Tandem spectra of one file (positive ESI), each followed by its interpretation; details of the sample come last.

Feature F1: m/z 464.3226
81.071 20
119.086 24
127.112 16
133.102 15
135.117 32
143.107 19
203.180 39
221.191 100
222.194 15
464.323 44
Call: C23H46NO8+; most likely C23H42O8 as [M+NH4]+. No structure assigned. Confidence 0.96. RT = 11.5 min.
Peak assignments: 81.071: C6H9+ | 119.086: C9H11+ | 127.112: C8H15O+ | 133.102: C10H13+ | 135.117: C10H15+ | 143.107: C8H15O2+ | 203.180: C15H23+ | 221.191: C15H25O+ | 464.323: C23H46NO8+ precursor

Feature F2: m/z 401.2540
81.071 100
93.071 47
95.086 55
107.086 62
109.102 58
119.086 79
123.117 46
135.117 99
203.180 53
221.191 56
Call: C21H37O7+; most likely C21H36O7 as [M+H]+. No structure assigned. Confidence 0.75. RT = 11.5 min.
Peak assignments: 81.071: C6H9+ | 93.071: C7H9+ | 95.086: C7H11+ | 107.086: C8H11+ | 109.102: C8H13+ | 119.086: C9H11+ | 123.117: C9H15+ | 135.117: C10H15+ | 203.180: C15H23+ (loss of C6H14O7) | 221.191: C15H25O+ (loss of C6H12O6)

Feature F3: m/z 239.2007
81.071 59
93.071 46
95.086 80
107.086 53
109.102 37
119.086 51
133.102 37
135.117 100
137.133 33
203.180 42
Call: Composition C15H27O2+; not identified further. Confidence 1.00. RT = 11.5 min.
Peak assignments: 81.071: C6H9+ (loss of C9H18O2) | 93.071: C7H9+ (loss of C8H18O2) | 95.086: C7H11+ (loss of C8H16O2) | 107.086: C8H11+ (loss of C7H16O2) | 109.102: C8H13+ (loss of C7H14O2) | 119.086: C9H11+ (loss of C6H16O2) | 135.117: C10H15+ (loss of C5H12O2) | 137.133: C10H17+ (loss of C5H10O2) | 203.180: C15H23+ (loss of 2 H2O)

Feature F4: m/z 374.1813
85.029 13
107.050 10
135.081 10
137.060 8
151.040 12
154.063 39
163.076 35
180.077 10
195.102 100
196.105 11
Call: C17H28NO8+; most likely C17H24O8 as [M+NH4]+. No structure assigned. Likely class: Organooxygen compounds. Confidence 0.99. RT = 11.5 min.
Peak assignments: 85.029: C4H5O2+ | 107.050: C7H7O+ | 135.081: C9H11O+ | 137.060: C8H9O2+ | 151.040: C8H7O3+ | 154.063: C8H10O3+• | 163.076: C10H11O2+ | 195.102: C11H15O3+ (loss of C6H13NO5)

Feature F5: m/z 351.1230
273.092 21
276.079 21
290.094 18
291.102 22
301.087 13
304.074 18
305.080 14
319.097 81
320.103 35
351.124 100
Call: Composition C21H19O5+; not identified further. Confidence 1.00. RT = 11.5 min.
Peak assignments: 273.092: C19H13O2+ (loss of C2H6O3) | 276.079: C18H12O3+• | 301.087: C20H13O3+ (loss of CH6O2) | 304.074: C19H12O4+• | 319.097: C20H15O4+ (loss of CH4O) | 351.124: C21H19O5+ precursor

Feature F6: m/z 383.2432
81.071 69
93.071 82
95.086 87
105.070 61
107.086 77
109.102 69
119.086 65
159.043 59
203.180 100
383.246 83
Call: Composition C21H35O6+; not identified further. Likely class: Prenol lipids. Confidence 0.99. RT = 11.5 min.
Peak assignments: 81.071: C6H9+ | 93.071: C7H9+ | 95.086: C7H11+ | 105.070: C8H9+ | 107.086: C8H11+ | 109.102: C8H13+ | 119.086: C9H11+ | 203.180: C15H23+ (loss of C6H12O6) | 383.246: C21H35O6+ precursor

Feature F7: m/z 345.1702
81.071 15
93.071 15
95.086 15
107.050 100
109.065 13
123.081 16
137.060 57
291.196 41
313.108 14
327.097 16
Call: C20H25O5+; most likely C20H24O5 as [M+H]+. No structure assigned. Confidence 0.93. RT = 11.5 min.
Peak assignments: 81.071: C6H9+ | 93.071: C7H9+ | 95.086: C7H11+ | 107.050: C7H7O+ | 109.065: C7H9O+ | 123.081: C8H11O+ | 137.060: C8H9O2+

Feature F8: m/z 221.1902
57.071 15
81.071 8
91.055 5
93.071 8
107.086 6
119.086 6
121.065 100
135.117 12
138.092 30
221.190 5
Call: Composition C15H25O+; not identified further. Confidence 1.00. RT = 11.6 min.
Peak assignments: 57.071: C4H9+ (loss of C11H16O) | 81.071: C6H9+ (loss of C9H16O) | 91.055: C7H7+ (loss of C8H18O) | 93.071: C7H9+ (loss of C8H16O) | 107.086: C8H11+ (loss of C7H14O) | 119.086: C9H11+ (loss of C6H14O) | 121.065: C8H9O+ (loss of C7H16) | 135.117: C10H15+ (loss of C5H10O) | 221.190: C15H25O+ precursor

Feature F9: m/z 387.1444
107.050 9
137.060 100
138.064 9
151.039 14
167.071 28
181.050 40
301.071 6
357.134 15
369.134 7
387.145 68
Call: Composition C21H23O7+; not identified further. Confidence 1.00. RT = 11.6 min.
Peak assignments: 107.050: C7H7O+ | 137.060: C8H9O2+ | 151.039: C8H7O3+ | 167.071: C9H11O3+ | 181.050: C9H9O4+ | 357.134: C20H21O6+ (loss of CH2O) | 387.145: C21H23O7+ precursor

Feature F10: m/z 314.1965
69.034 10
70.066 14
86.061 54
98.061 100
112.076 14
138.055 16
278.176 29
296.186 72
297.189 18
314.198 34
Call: C16H28NO5+; most likely C16H27NO5 as [M+H]+. No structure assigned. Confidence 0.78. RT = 11.6 min.
Peak assignments: 69.034: C4H5O+ | 70.066: C4H8N+ | 86.061: C4H8NO+ | 98.061: C5H8NO+ | 112.076: C6H10NO+ | 138.055: C7H8NO2+ (loss of C9H20O3) | 278.176: C16H24NO3+ (loss of 2 H2O) | 296.186: C16H26NO4+ (loss of H2O) | 314.198: C16H28NO5+ precursor

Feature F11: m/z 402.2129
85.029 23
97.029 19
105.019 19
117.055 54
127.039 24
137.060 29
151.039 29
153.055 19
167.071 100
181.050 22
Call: Composition C19H32NO8+; not identified further. Confidence 0.97. RT = 11.6 min.
Peak assignments: 85.029: C4H5O2+ | 97.029: C5H5O2+ | 105.019: C3H5O4+ | 117.055: C5H9O3+ | 127.039: C6H7O3+ | 137.060: C8H9O2+ | 151.039: C8H7O3+ | 153.055: C8H9O3+ | 167.071: C9H11O3+ | 181.050: C9H9O4+

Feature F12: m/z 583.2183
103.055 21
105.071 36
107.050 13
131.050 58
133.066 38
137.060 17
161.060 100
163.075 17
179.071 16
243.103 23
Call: Composition C31H35O11+; not identified further. Confidence 0.93. RT = 11.6 min.
Peak assignments: 103.055: C8H7+ | 105.071: C8H9+ | 107.050: C7H7O+ | 131.050: C9H7O+ | 133.066: C9H9O+ | 137.060: C8H9O2+ | 161.060: C10H9O2+ | 163.075: C10H11O2+ | 179.071: C10H11O3+ | 243.103: C15H15O3+

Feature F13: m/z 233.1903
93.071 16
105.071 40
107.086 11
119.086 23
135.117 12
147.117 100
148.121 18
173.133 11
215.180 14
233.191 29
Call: Composition C16H25O+; not identified further. Confidence 1.00. RT = 11.6 min.
Peak assignments: 93.071: C7H9+ (loss of C9H16O) | 105.071: C8H9+ (loss of C8H16O) | 107.086: C8H11+ (loss of C8H14O) | 119.086: C9H11+ (loss of C7H14O) | 135.117: C10H15+ (loss of C6H10O) | 147.117: C11H15+ (loss of C5H10O) | 173.133: C13H17+ (loss of C3H8O) | 215.180: C16H23+ (loss of H2O) | 233.191: C16H25O+ precursor

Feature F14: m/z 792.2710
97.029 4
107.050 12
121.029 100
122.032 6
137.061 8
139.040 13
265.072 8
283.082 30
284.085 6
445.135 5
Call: C37H46NO18+; most likely C37H42O18 as [M+NH4]+. No structure assigned. Confidence 0.97. RT = 11.7 min.
Peak assignments: 97.029: C5H5O2+ | 107.050: C7H7O+ | 121.029: C7H5O2+ | 137.061: C8H9O2+ | 139.040: C7H7O3+ | 265.072: C13H13O6+ | 283.082: C13H15O7+

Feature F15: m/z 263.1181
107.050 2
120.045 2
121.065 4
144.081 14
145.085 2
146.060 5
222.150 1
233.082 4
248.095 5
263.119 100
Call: C17H15N2O+; most likely C17H14N2O as [M+H]+. No structure assigned. Confidence 0.93. RT = 11.7 min.
Peak assignments: 107.050: C7H7O+ (loss of C10H8N2) | 120.045: C7H6NO+ (loss of C10H9N) | 121.065: C8H9O+ (loss of C9H6N2) | 144.081: C10H10N+ (loss of C7H5NO) | 146.060: C9H8NO+ (loss of C8H7N) | 248.095: C16H12N2O+• | 263.119: C17H15N2O+ precursor
Candidates for C17H14N2O [M+H]+, with the chance of each: 2-(4,9-dihydro-3H-pyrido[3,4-b]indol-1-yl)phenol, Oc1ccccc1C1=NCCc2c1[nH]c1ccccc21: 0.18 | Oc1ccc(C2=NCCc3c2[nH]c2ccccc32)cc1 (in silico): 0.09 | other: 0.73

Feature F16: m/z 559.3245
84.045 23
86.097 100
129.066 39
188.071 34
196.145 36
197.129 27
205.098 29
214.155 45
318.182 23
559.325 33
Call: C28H43N6O6+; most likely C28H42N6O6 as [M+H]+. No structure assigned. Confidence 0.99. RT = 11.7 min.
Peak assignments: 84.045: C4H6NO+ | 86.097: C5H12N+ | 129.066: C5H9N2O2+ | 188.071: C11H10NO2+ | 196.145: C10H18N3O+ | 197.129: C10H17N2O2+ | 205.098: C11H13N2O2+ | 214.155: C10H20N3O2+ | 318.182: C17H24N3O3+ | 559.325: C28H43N6O6+ precursor

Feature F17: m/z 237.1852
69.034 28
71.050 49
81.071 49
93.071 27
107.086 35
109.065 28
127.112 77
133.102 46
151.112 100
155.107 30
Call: Composition C15H25O2+; not identified further. Confidence 1.00. RT = 11.7 min.
Peak assignments: 69.034: C4H5O+ (loss of C11H20O) | 71.050: C4H7O+ (loss of C11H18O) | 81.071: C6H9+ (loss of C9H16O2) | 93.071: C7H9+ (loss of C8H16O2) | 107.086: C8H11+ (loss of C7H14O2) | 109.065: C7H9O+ (loss of C8H16O) | 127.112: C8H15O+ (loss of C7H10O) | 133.102: C10H13+ (loss of C5H12O2) | 151.112: C10H15O+ (loss of C5H10O) | 155.107: C9H15O2+ (loss of C6H10)

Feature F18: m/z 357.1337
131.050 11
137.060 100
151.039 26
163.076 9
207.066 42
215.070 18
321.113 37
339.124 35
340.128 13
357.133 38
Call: Composition C20H21O6+; not identified further. Confidence 1.00. RT = 11.7 min.
Peak assignments: 131.050: C9H7O+ | 137.060: C8H9O2+ | 151.039: C8H7O3+ | 163.076: C10H11O2+ (loss of C10H10O4) | 207.066: C11H11O4+ (loss of C9H10O2) | 215.070: C13H11O3+ (loss of C7H10O3) | 321.113: C20H17O4+ (loss of 2 H2O) | 339.124: C20H19O5+ (loss of H2O) | 357.133: C20H21O6+ precursor

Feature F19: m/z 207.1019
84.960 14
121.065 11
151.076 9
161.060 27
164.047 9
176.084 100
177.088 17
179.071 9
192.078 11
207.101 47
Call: Composition C12H15O3+; not identified further. Confidence 1.00. RT = 11.7 min.
Peak assignments: 121.065: C8H9O+ (loss of C4H6O2) | 151.076: C9H11O2+ (loss of C3H4O) | 161.060: C10H9O2+ (loss of C2H6O) | 176.084: C11H12O2+• | 179.071: C10H11O3+ (loss of C2H4) | 192.078: C11H12O3+• | 207.101: C12H15O3+ precursor

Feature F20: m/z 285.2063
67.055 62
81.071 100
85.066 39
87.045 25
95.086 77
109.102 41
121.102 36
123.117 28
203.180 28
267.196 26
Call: Composition C16H29O4+; not identified further. Confidence 0.99. RT = 11.7 min.
Peak assignments: 67.055: C5H7+ | 81.071: C6H9+ | 85.066: C5H9O+ | 87.045: C4H7O2+ (loss of C12H22O2) | 95.086: C7H11+ (loss of C9H18O4) | 109.102: C8H13+ (loss of C8H16O4) | 121.102: C9H13+ (loss of C7H16O4) | 123.117: C9H15+ (loss of C7H14O4) | 203.180: C15H23+ (loss of CH6O4)

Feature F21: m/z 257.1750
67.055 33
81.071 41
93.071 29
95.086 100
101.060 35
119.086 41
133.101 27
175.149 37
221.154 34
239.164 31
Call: Level 3: related to the [M+H]+ ion of Brassylic acid, O=C(O)CCCCCCCCCCCC(=O)O, with +C (+12.0000 Da). Likely C14H24O4, observed as [M+H]+. Treat the relationship as a lead only. RT = 11.7 min.
Peak assignments: 67.055: C5H7+ (loss of C9H18O4) | 81.071: C6H9+ (loss of C8H16O4) | 93.071: C7H9+ (loss of C7H16O4) | 95.086: C7H11+ (loss of C7H14O4) | 101.060: C5H9O2+ (loss of C9H16O2) | 119.086: C9H11+ (loss of C5H14O4) | 133.101: C10H13+ (loss of C4H12O4) | 175.149: C13H19+ (loss of CH6O4) | 221.154: C14H21O2+ (loss of 2 H2O)

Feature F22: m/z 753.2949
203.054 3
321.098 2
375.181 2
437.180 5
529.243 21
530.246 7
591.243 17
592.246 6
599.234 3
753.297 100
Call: C34H50NaO17+; most likely C34H50O17 as [M+Na]+. No structure assigned. Confidence 0.97. RT = 11.7 min.
Peak assignments: 203.054: C6H12NaO6+ | 321.098: C16H17O7+ | 375.181: C19H28NaO6+ | 437.180: C20H30NaO9+ | 529.243: C27H38NaO9+ | 591.243: C28H40NaO12+ (loss of C6H10O5) | 599.234: C26H40NaO14+ (loss of C8H10O3) | 753.297: C34H50NaO17+ precursor

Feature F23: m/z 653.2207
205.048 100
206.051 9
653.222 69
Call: C32H38NaO13+; most likely C32H38O13 as [M+Na]+. No structure assigned. Confidence 0.97. RT = 11.8 min.
Peak assignments: 205.048: C9H10NaO4+ | 653.222: C32H38NaO13+ precursor

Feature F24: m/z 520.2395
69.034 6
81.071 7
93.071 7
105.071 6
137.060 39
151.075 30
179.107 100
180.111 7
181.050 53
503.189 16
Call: C23H38NO12+; most likely C23H34O12 as [M+NH4]+. No structure assigned. Confidence 0.93. RT = 11.8 min.
Peak assignments: 69.034: C4H5O+ | 81.071: C6H9+ | 93.071: C7H9+ | 105.071: C8H9+ | 137.060: C8H9O2+ | 151.075: C9H11O2+ | 179.107: C11H15O2+ | 181.050: C9H9O4+

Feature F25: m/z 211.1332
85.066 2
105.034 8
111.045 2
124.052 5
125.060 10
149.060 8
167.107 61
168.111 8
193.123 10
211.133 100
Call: Composition C12H19O3+; not identified further. Confidence 1.00. RT = 11.8 min.
Peak assignments: 105.034: C7H5O+ (loss of C5H14O2) | 125.060: C7H9O2+ (loss of C5H10O) | 149.060: C9H9O2+ (loss of C3H10O) | 167.107: C10H15O2+ (loss of C2H4O) | 193.123: C12H17O2+ (loss of H2O) | 211.133: C12H19O3+ precursor

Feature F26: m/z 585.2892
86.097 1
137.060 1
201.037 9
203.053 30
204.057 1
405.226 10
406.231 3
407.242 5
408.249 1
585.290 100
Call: C27H46NaO12+; most likely C27H46O12 as [M+Na]+. No structure assigned. Likely class: Prenol lipids. Confidence 0.97. RT = 11.8 min.
Peak assignments: 137.060: C8H9O2+ | 201.037: C6H10NaO6+ | 203.053: C6H12NaO6+ | 405.226: C21H34NaO6+ (loss of C6H12O6) | 407.242: C21H36NaO6+ (loss of C6H10O6) | 585.290: C27H46NaO12+ precursor

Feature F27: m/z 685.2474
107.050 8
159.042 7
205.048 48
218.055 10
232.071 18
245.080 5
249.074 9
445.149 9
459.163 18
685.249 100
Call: C33H42NaO14+; most likely C33H42O14 as [M+Na]+. No structure assigned. Confidence 0.98. RT = 11.8 min.
Peak assignments: 107.050: C7H7O+ | 159.042: C8H8NaO2+ | 205.048: C9H10NaO4+ | 218.055: C10H11NaO4+• | 232.071: C11H13NaO4+• | 245.080: C12H14NaO4+ | 249.074: C11H14NaO5+ | 445.149: C21H26NaO9+ | 685.249: C33H42NaO14+ precursor

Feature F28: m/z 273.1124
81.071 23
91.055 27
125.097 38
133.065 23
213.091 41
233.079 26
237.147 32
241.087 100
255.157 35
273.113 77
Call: Composition C16H17O4+; not identified further. Confidence 1.00. RT = 11.8 min.
Peak assignments: 81.071: C6H9+ (loss of C10H8O4) | 91.055: C7H7+ (loss of C9H10O4) | 125.097: C8H13O+ (loss of C8H4O3) | 133.065: C9H9O+ (loss of C7H8O3) | 213.091: C14H13O2+ (loss of C2H4O2) | 241.087: C15H13O3+ (loss of CH4O) | 273.113: C16H17O4+ precursor

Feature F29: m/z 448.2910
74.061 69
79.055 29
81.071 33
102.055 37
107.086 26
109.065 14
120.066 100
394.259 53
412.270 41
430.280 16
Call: C22H42NO8+; most likely C22H41NO8 as [M+H]+. No structure assigned. Confidence 0.80. RT = 11.8 min.
Peak assignments: 74.061: C3H8NO+ | 79.055: C6H7+ | 81.071: C6H9+ | 102.055: C4H8NO2+ | 107.086: C8H11+ | 109.065: C7H9O+ | 120.066: C4H10NO3+

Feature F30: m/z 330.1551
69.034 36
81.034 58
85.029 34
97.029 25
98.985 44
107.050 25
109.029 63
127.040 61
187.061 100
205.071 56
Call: C15H24NO7+; most likely C15H20O7 as [M+NH4]+. No structure assigned. Confidence 0.99. RT = 11.8 min.
Peak assignments: 69.034: C4H5O+ | 81.034: C5H5O+ | 85.029: C4H5O2+ | 97.029: C5H5O2+ | 107.050: C7H7O+ | 109.029: C6H5O2+ | 127.040: C6H7O3+ | 187.061: C8H11O5+ (loss of C7H13NO2) | 205.071: C8H13O6+ (loss of C7H11NO)

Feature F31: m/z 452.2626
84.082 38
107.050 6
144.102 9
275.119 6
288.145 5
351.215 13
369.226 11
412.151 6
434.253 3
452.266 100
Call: Composition C22H39NNaO7+; not identified further. This ion alone may not settle the call. Confidence 0.98. RT = 11.9 min.
Peak assignments: 84.082: C5H10N+ | 107.050: C7H7O+ | 144.102: C7H14NO2+ | 288.145: C13H22NO6+ (loss of C9H17NaO) | 351.215: C18H32NaO5+ (loss of C4H7NO2) | 369.226: C18H34NaO6+ (loss of C4H5NO) | 434.253: C22H37NNaO6+ (loss of H2O) | 452.266: C22H39NNaO7+ precursor

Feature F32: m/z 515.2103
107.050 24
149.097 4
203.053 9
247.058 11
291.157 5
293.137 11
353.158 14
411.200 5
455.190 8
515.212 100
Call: C22H36NaO12+; most likely C22H36O12 as [M+Na]+. No structure assigned. Confidence 0.99. RT = 11.9 min.
Peak assignments: 107.050: C7H7O+ | 149.097: C10H13O+ | 203.053: C6H12NaO6+ | 247.058: C11H12NaO5+ | 293.137: C14H22NaO5+ | 353.158: C16H26NaO7+ (loss of C6H10O5) | 411.200: C19H32NaO8+ (loss of C3H4O4) | 455.190: C20H32NaO10+ (loss of C2H4O2) | 515.212: C22H36NaO12+ precursor

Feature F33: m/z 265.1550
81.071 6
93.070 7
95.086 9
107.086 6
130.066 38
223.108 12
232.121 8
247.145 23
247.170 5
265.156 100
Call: Composition C14H21N2O3+; not identified further. Confidence 0.98. RT = 11.9 min.
Peak assignments: 81.071: C6H9+ (loss of C8H12N2O3) | 93.070: C7H9+ (loss of C7H12N2O3) | 95.086: C7H11+ (loss of C7H10N2O3) | 107.086: C8H11+ (loss of C6H10N2O3) | 130.066: C9H8N+ (loss of C5H13NO3) | 223.108: C11H15N2O3+ (loss of C3H6) | 232.121: C13H16N2O2+• | 247.145: C14H19N2O2+ (loss of H2O) | 265.156: C14H21N2O3+ precursor

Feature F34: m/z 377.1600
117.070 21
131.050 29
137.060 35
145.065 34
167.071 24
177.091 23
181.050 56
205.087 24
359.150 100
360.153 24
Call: C20H25O7+; most likely C20H24O7 as [M+H]+. No structure assigned. Confidence 0.97. RT = 11.9 min.
Peak assignments: 117.070: C9H9+ | 131.050: C9H7O+ | 137.060: C8H9O2+ | 145.065: C10H9O+ | 167.071: C9H11O3+ | 177.091: C11H13O2+ | 181.050: C9H9O4+ (loss of C11H16O3) | 205.087: C12H13O3+ (loss of C8H12O4) | 359.150: C20H23O6+ (loss of H2O)

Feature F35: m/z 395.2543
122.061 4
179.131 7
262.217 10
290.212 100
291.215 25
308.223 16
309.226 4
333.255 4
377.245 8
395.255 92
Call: C21H35N2O5+; most likely C21H34N2O5 as [M+H]+. No structure assigned. Likely class: Carboxylic acids and derivatives. Confidence 0.73. RT = 11.9 min.
Peak assignments: 122.061: C7H8NO+ | 262.217: C17H28NO+ (loss of C4H7NO4) | 290.212: C18H28NO2+ (loss of C3H7NO3) | 308.223: C18H30NO3+ (loss of C3H5NO2) | 333.255: C20H33N2O2+ (loss of CH2O3) | 377.245: C21H33N2O4+ (loss of H2O) | 395.255: C21H35N2O5+ precursor

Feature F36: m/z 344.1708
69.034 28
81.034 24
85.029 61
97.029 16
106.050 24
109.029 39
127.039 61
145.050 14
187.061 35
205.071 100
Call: Composition C16H26NO7+; not identified further. Confidence 1.00. RT = 11.9 min.
Peak assignments: 69.034: C4H5O+ | 81.034: C5H5O+ | 85.029: C4H5O2+ | 97.029: C5H5O2+ | 109.029: C6H5O2+ | 127.039: C6H7O3+ | 145.050: C6H9O4+ (loss of C10H17NO3) | 187.061: C8H11O5+ (loss of C8H15NO2) | 205.071: C8H13O6+ (loss of C8H13NO)

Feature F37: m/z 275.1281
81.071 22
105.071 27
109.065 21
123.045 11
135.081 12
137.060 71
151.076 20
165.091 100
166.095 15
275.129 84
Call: C16H19O4+; most likely C16H18O4 as [M+H]+. No structure assigned. Likely class: Stilbenes. Confidence 0.99. RT = 11.9 min.
Peak assignments: 81.071: C6H9+ (loss of C10H10O4) | 105.071: C8H9+ (loss of C8H10O4) | 109.065: C7H9O+ (loss of C9H10O3) | 123.045: C7H7O2+ (loss of C9H12O2) | 135.081: C9H11O+ (loss of C7H8O3) | 137.060: C8H9O2+ (loss of C8H10O2) | 151.076: C9H11O2+ (loss of C7H8O2) | 165.091: C10H13O2+ (loss of C6H6O2) | 275.129: C16H19O4+ precursor

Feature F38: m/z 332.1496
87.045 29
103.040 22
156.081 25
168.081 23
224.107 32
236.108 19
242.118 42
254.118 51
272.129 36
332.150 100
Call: C18H22NO5+; most likely C18H21NO5 as [M+H]+. No structure assigned. Confidence 0.90. RT = 12.0 min.
Peak assignments: 87.045: C4H7O2+ | 103.040: C4H7O3+ | 156.081: C11H10N+ (loss of C7H12O5) | 168.081: C12H10N+ (loss of C6H12O5) | 224.107: C15H14NO+ (loss of C3H8O4) | 236.108: C16H14NO+ (loss of C2H8O4) | 242.118: C15H16NO2+ (loss of C3H6O3) | 254.118: C16H16NO2+ (loss of C2H6O3) | 272.129: C16H18NO3+ (loss of C2H4O2) | 332.150: C18H22NO5+ precursor

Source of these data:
Sample origin: Cyrtopodium glutiniferum
Mass spectrometer: Q Exactive Plus
Preparation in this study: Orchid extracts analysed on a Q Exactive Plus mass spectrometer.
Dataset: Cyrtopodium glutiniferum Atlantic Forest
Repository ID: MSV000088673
